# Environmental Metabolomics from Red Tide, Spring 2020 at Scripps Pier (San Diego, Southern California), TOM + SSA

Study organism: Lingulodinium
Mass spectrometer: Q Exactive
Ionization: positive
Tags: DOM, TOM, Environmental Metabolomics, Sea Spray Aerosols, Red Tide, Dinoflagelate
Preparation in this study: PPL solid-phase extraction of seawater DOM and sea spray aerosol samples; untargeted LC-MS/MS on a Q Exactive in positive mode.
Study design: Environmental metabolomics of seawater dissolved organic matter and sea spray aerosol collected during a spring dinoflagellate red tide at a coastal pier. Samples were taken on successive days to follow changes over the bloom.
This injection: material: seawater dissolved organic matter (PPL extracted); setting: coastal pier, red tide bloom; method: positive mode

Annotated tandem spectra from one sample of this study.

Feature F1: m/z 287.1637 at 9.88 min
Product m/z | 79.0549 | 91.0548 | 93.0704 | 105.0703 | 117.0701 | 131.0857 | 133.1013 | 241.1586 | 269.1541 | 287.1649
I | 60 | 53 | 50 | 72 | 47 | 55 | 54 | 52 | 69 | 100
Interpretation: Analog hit: 11-Ketotestosterone | CC12CCC(=O)C=C1CCC1C2C(=O)CC2(C)C(O)CCC12 | [M+H]+ | delta -16.0313 | -CH4. Likely C18H22O3, observed as [M+H]+. The link is tentative.
Fragment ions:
m/z 79.0549 C6H7+
m/z 91.0548 C7H7+ loss of C11H16O3
m/z 93.0704 C7H9+ loss of C11H14O3
m/z 105.0703 C8H9+ loss of C10H14O3
m/z 117.0701 C9H9+ loss of C9H14O3
m/z 131.0857 C10H11+ loss of C8H12O3
m/z 133.1013 C10H13+ loss of C8H10O3
m/z 241.1586 C17H21O+ loss of CH2O2
m/z 287.1649 C18H23O3+ precursor

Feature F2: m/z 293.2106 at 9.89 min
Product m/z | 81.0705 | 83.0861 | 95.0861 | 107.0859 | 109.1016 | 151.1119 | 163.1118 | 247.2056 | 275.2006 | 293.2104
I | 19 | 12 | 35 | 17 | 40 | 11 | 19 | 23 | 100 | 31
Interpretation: The ion is C18H29O3+.
Fragment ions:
m/z 81.0705 C6H9+
m/z 83.0861 C6H11+
m/z 95.0861 C7H11+ loss of C11H18O3
m/z 107.0859 C8H11+ loss of C10H18O3
m/z 109.1016 C8H13+ loss of C10H16O3
m/z 151.1119 C10H15O+ loss of C8H14O2
m/z 163.1118 C11H15O+ loss of C7H14O2
m/z 247.2056 C17H27O+ loss of CH2O2
m/z 275.2006 C18H27O2+ loss of H2O
m/z 293.2104 C18H29O3+ precursor

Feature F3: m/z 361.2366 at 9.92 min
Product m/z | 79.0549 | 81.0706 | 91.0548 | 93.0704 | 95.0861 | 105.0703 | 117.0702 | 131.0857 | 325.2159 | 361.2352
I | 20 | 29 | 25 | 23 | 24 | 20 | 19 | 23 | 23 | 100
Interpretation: Not annotated.

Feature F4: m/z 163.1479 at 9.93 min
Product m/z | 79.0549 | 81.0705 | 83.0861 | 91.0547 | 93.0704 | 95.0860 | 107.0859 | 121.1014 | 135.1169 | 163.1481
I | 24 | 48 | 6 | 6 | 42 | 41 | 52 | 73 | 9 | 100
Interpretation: The ion is C12H19+.
Fragment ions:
m/z 79.0549 C6H7+ loss of C6H12
m/z 81.0705 C6H9+ loss of C6H10
m/z 83.0861 C6H11+ loss of C6H8
m/z 91.0547 C7H7+ loss of C5H12
m/z 93.0704 C7H9+ loss of C5H10
m/z 95.0860 C7H11+ loss of C5H8
m/z 107.0859 C8H11+ loss of C4H8
m/z 121.1014 C9H13+ loss of C3H6
m/z 135.1169 C10H15+ loss of C2H4
m/z 163.1481 C12H19+ precursor

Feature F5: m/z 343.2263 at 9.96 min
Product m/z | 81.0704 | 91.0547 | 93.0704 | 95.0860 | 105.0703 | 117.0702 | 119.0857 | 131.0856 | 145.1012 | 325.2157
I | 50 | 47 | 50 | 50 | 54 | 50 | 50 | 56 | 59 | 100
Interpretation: The ion is C22H31O3+.
Fragment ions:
m/z 81.0704 C6H9+
m/z 91.0547 C7H7+
m/z 93.0704 C7H9+
m/z 95.0860 C7H11+
m/z 105.0703 C8H9+
m/z 117.0702 C9H9+
m/z 119.0857 C9H11+
m/z 131.0856 C10H11+
m/z 145.1012 C11H13+ loss of C11H18O3
m/z 325.2157 C22H29O2+ loss of H2O

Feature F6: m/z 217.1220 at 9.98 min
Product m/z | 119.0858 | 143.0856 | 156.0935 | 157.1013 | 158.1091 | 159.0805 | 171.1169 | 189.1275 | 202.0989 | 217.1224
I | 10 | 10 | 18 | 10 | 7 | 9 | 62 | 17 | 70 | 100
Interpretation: The ion is C14H17O2+.
Fragment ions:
m/z 119.0858 C9H11+ loss of C5H6O2
m/z 143.0856 C11H11+ loss of C3H6O2
m/z 156.0935 C12H12+•
m/z 157.1013 C12H13+ loss of C2H4O2
m/z 158.1091 C12H14+•
m/z 159.0805 C11H11O+ loss of C3H6O
m/z 171.1169 C13H15+ loss of CH2O2
m/z 189.1275 C13H17O+ loss of CO
m/z 202.0989 C13H14O2+•
m/z 217.1224 C14H17O2+ precursor

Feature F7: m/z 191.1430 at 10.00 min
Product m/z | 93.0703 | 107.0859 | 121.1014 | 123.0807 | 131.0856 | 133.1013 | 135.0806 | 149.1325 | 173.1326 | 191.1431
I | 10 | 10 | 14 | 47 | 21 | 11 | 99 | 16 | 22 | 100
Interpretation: The ion is C13H19O+.
Fragment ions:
m/z 93.0703 C7H9+ loss of C6H10O
m/z 107.0859 C8H11+ loss of C5H8O
m/z 121.1014 C9H13+ loss of C4H6O
m/z 123.0807 C8H11O+ loss of C5H8
m/z 131.0856 C10H11+ loss of C3H8O
m/z 133.1013 C10H13+ loss of C3H6O
m/z 135.0806 C9H11O+ loss of C4H8
m/z 149.1325 C11H17+ loss of C2H2O
m/z 173.1326 C13H17+ loss of H2O
m/z 191.1431 C13H19O+ precursor
Candidates, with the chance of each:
4-(2,6,6-trimethylcyclohex-2-en-1-ylidene)but-3-en-2-one, CC(=O)C=C=C1C(C)=CCCC1(C)C as [M+H]+ 0.13
hydroxy-beta-ionone, CC(=O)C=CC1=C(C)CC(O)CC1(C)C as [M+H-H2O]+ 0.06
none of these 0.81

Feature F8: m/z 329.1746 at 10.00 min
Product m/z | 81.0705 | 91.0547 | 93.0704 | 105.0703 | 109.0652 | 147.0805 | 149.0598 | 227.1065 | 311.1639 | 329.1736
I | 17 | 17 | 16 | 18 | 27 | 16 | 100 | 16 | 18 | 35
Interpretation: Ion C20H25O4+, likely [M+H]+ of C20H24O4; structure open.
Fragment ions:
m/z 81.0705 C6H9+
m/z 91.0547 C7H7+
m/z 93.0704 C7H9+
m/z 105.0703 C8H9+
m/z 109.0652 C7H9O+
m/z 147.0805 C10H11O+ loss of C10H14O3
m/z 149.0598 C9H9O2+ loss of C11H16O2
m/z 227.1065 C15H15O2+ loss of C5H10O2
m/z 311.1639 C20H23O3+ loss of H2O
m/z 329.1736 C20H25O4+ precursor
Candidates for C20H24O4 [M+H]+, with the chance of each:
Crocetin, CC(C=CC=C(C)C(=O)O)=CC=CC=C(C)C=CC=C(C)C(=O)O 0.19
none of these 0.81

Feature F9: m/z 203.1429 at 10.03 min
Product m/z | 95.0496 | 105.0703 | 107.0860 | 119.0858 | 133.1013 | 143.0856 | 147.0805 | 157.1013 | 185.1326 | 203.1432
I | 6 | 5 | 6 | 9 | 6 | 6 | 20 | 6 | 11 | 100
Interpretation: The ion is C14H19O+.
Fragment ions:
m/z 95.0496 C6H7O+ loss of C8H12
m/z 105.0703 C8H9+ loss of C6H10O
m/z 107.0860 C8H11+ loss of C6H8O
m/z 119.0858 C9H11+ loss of C5H8O
m/z 133.1013 C10H13+ loss of C4H6O
m/z 143.0856 C11H11+ loss of C3H8O
m/z 147.0805 C10H11O+ loss of C4H8
m/z 157.1013 C12H13+ loss of C2H6O
m/z 185.1326 C14H17+ loss of H2O
m/z 203.1432 C14H19O+ precursor

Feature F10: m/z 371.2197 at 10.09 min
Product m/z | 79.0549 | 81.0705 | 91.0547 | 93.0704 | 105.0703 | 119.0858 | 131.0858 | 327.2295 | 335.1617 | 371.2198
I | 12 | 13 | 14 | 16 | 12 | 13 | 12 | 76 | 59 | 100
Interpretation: The ion is C21H32NaO4+. Another ion of the same compound would help confirm this.
Fragment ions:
m/z 79.0549 C6H7+
m/z 81.0705 C6H9+
m/z 91.0547 C7H7+
m/z 93.0704 C7H9+
m/z 105.0703 C8H9+
m/z 119.0858 C9H11+
m/z 131.0858 C10H11+
m/z 327.2295 C20H32NaO2+ loss of CO2
m/z 371.2198 C21H32NaO4+ precursor

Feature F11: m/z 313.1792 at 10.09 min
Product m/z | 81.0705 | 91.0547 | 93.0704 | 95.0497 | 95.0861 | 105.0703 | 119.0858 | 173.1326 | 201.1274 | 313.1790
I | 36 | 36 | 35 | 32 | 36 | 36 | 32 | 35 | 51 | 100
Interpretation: Best ion formula, uncertain: C20H25O3+.
Fragment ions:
m/z 81.0705 C6H9+
m/z 91.0547 C7H7+
m/z 93.0704 C7H9+
m/z 95.0497 C6H7O+
m/z 95.0861 C7H11+
m/z 105.0703 C8H9+
m/z 119.0858 C9H11+ loss of C11H14O3
m/z 173.1326 C13H17+ loss of C7H8O3
m/z 201.1274 C14H17O+ loss of C6H8O2
m/z 313.1790 C20H25O3+ precursor

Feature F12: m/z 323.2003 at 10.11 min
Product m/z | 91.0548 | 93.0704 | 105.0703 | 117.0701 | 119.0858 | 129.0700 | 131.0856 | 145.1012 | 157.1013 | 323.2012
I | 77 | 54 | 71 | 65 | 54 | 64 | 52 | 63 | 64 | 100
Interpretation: The ion is C22H27O2+.
Fragment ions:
m/z 91.0548 C7H7+
m/z 93.0704 C7H9+
m/z 105.0703 C8H9+
m/z 117.0701 C9H9+
m/z 119.0858 C9H11+
m/z 129.0700 C10H9+ loss of C12H18O2
m/z 131.0856 C10H11+ loss of C12H16O2
m/z 145.1012 C11H13+ loss of C11H14O2
m/z 157.1013 C12H13+ loss of C10H14O2
m/z 323.2012 C22H27O2+ precursor
